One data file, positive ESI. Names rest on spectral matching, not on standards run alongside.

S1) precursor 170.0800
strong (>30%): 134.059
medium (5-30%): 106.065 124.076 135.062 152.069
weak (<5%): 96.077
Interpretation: Level 2: pyridoxine | C8H11NO3 | [M+H]+ | Cc1ncc(CO)c(CO)c1O. Eluted at 0.3 min.
Peaks: m/z 106.065 C7H8N+ (loss of CH2O2 + H2O); m/z 124.076 C7H10NO+ (loss of CH2O2); m/z 134.059 C8H8NO+ (loss of 2 H2O); m/z 152.069 C8H10NO2+ (loss of H2O)

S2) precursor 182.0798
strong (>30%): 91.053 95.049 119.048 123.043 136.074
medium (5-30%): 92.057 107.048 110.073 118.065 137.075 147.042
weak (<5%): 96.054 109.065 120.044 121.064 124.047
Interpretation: [M+H]+, C9H11NO3, NC(Cc1ccc(O)cc1)C(=O)O, Tyrosine [level 2]. Eluted at 0.4 min.
Peaks: m/z 91.053 C7H7+ benzyl/tropylium; m/z 95.049 C6H7O+ (*c1ccc(O)cc1); m/z 107.048 C7H7O+ hydroxybenzyl; m/z 119.048 C8H7O+ (loss of CH5NO2); m/z 123.043 C7H7O2+ (loss of C2H5NO); m/z 136.074 C8H10NO+ tyrosine immonium

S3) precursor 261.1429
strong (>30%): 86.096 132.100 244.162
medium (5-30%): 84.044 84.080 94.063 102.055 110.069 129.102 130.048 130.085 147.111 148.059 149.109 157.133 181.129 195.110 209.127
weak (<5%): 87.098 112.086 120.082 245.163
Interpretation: Ion C11H21N2O5+, likely [M+H]+ of C11H20N2O5; structure open. Class: Carboxylic acids and derivatives. (p = 0.96). Eluted at 0.4 min.
Peaks: m/z 84.044 C4H6NO+; m/z 84.080 C5H10N+; m/z 86.096 C5H12N+; m/z 94.063 C6H8N+; m/z 102.055 C4H8NO2+; m/z 129.102 C6H13N2O+; m/z 130.048 C5H8NO3+; m/z 130.085 C6H12NO2+; m/z 132.100 C6H14NO2+; m/z 147.111 C6H15N2O2+; m/z 148.059 C5H10NO4+; m/z 157.133 C8H17N2O+

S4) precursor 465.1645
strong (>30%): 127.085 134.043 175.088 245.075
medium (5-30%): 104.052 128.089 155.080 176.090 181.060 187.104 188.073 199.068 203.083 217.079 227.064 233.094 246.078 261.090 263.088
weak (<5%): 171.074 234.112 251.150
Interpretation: Ion C17H29N4O9S+, likely [M+H]+ of C17H28N4O9S; structure open. Class: Polypeptides. (p = 0.99). Eluted at 0.5 min.
Chance of each structure for C17H28N4O9S [M+H]+: 22% CSCCC(NC(=O)C(C)N)C(=O)NC(CCC(=O)O)C(=O)NC(CC(=O)O)C(=O)O (in silico); 78% none of these
Peaks: m/z 104.052 C4H10NS+; m/z 127.085 C6H11N2O+; m/z 155.080 C7H11N2O2+; m/z 175.088 C7H15N2OS+; m/z 181.060 C8H9N2O3+; m/z 188.073 C8H14NO2S+; m/z 234.112 C13H16NO3+; m/z 263.088 C9H15N2O7+

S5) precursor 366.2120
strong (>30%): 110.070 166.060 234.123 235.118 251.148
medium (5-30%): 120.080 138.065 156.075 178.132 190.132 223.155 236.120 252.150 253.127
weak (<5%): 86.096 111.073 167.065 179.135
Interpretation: Ion C17H28N5O4+, likely [M+H]+ of C17H27N5O4; structure open. (p = 1.00). Eluted at 0.5 min.
Chance of each structure for C17H27N5O4 [M+H]+: 47% CC(C)CC(N)C(=O)NC(Cc1cnc[nH]1)C(=O)N1CCCC1C(=O)O; 11% CCC(C)C(N)C(=O)NC(Cc1cnc[nH]1)C(=O)N1CCCC1C(=O)O; 42% none of these
Peaks: m/z 110.070 C5H8N3+; m/z 120.080 C8H10N+; m/z 138.065 C6H8N3O+; m/z 156.075 C6H10N3O2+; m/z 166.060 C7H8N3O2+; m/z 178.132 C10H16N3+; m/z 190.132 C11H16N3+; m/z 223.155 C11H19N4O+; m/z 234.123 C12H16N3O2+; m/z 235.118 C11H15N4O2+; m/z 251.148 C12H19N4O2+; m/z 253.127 C11H17N4O3+

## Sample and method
Organism or sample type: Staphylococcus aureus
Mass spectrometer: impact
Strain: D712
Method: positive polarity, MS2
Medium: RPMI + 10% LB
Time: 3.00 h
Project: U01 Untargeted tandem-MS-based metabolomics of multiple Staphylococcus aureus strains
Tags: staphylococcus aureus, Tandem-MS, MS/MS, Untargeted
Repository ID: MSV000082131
